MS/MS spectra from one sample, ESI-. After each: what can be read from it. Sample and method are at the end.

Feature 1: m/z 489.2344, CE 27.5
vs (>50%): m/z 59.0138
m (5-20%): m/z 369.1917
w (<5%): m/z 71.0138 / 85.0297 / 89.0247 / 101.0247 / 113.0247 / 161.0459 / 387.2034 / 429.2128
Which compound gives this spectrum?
Ion formula C23H37O11-; adduct and structure open. (p = 0.92).
Assigned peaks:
  429.2128: C21H33O9- loss of C2H4O2
  369.1917: C19H29O7- loss of C4H8O4
  113.0247: C5H5O3-
  71.0138: C3H3O2-
  59.0138: C2H3O2-

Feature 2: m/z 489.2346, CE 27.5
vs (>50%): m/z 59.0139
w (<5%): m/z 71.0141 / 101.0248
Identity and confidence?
Ion formula C23H37O11-; adduct and structure open. (p = 0.92).
Assigned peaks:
  59.0139: C2H3O2-

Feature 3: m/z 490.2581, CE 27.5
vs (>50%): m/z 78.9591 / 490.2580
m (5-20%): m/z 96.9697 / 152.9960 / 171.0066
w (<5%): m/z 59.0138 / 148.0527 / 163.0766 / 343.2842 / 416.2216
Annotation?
Ion C23H41NO8P-, likely [M-H]- of C23H42NO8P; structure open. (p = 0.98).
Assigned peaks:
  490.2580: C23H41NO8P- precursor
  171.0066: C3H8O6P-
  152.9960: C3H6O5P-
  96.9697: H2O4P-
  78.9591: O3P-
  59.0138: C2H3O2-

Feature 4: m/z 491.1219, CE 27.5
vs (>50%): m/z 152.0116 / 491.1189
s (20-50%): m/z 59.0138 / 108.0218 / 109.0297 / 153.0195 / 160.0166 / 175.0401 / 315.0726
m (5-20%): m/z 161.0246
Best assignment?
Ion formula C23H23O12-; adduct and structure open. (p = 1.00).
Assigned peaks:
  491.1189: C23H23O12- precursor
  315.0726: C13H15O9- loss of C10H8O3
  175.0401: C10H7O3-
  161.0246: C9H5O3-
  153.0195: C7H5O4-
  152.0116: C7H4O4-•
  109.0297: C6H5O2-
  108.0218: C6H4O2-•
  59.0138: C2H3O2-

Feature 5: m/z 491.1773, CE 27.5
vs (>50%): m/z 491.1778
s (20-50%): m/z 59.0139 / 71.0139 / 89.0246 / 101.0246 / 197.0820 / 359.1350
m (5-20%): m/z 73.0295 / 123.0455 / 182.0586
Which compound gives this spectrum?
Ion C21H31O13-, likely [M-H]- of C21H32O13; structure open. Likely class: Organooxygen compounds. (p = 0.93).
Assigned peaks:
  491.1778: C21H31O13- precursor
  359.1350: C16H23O9- loss of C5H8O4
  197.0820: C10H13O4-
  182.0586: C9H10O4-•
  123.0455: C7H7O2-
  101.0246: C4H5O3-
  89.0246: C3H5O3-
  73.0295: C3H5O2-
  71.0139: C3H3O2-
  59.0139: C2H3O2-

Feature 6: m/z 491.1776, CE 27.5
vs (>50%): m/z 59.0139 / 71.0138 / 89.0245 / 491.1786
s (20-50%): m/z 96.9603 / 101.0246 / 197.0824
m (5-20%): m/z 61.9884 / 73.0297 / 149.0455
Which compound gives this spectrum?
Ion formula C21H31O13-; adduct and structure open. (p = 1.00).
Assigned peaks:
  491.1786: C21H31O13- precursor
  197.0824: C10H13O4-
  149.0455: C5H9O5-
  101.0246: C4H5O3-
  89.0245: C3H5O3-
  73.0297: C3H5O2-
  71.0138: C3H3O2-
  59.0139: C2H3O2-

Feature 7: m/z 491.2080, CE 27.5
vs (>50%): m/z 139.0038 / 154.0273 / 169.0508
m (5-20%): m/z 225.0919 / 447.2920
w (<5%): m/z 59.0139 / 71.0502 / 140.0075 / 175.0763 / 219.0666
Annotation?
Formula C29H32O7 ([M-H]-), rings plus double bonds: 14. No structure assigned.
Assigned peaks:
  225.0919: C15H13O2-
  169.0508: C8H9O4-
  154.0273: C7H6O4-•

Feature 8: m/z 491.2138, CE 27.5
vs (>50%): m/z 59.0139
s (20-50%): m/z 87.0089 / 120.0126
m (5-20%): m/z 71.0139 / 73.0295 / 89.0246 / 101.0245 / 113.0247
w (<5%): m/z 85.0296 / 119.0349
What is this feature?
Ion formula C22H35O12-; adduct and structure open. (p = 0.99).
Assigned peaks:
  119.0349: C4H7O4-
  113.0247: C5H5O3-
  101.0245: C4H5O3-
  89.0246: C3H5O3-
  87.0089: C3H3O3-
  85.0296: C4H5O2-
  73.0295: C3H5O2-
  71.0139: C3H3O2-
  59.0139: C2H3O2-

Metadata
Source given for the study: Amorpha fruticosa
Mass spectrometer: Q Exactive
Title: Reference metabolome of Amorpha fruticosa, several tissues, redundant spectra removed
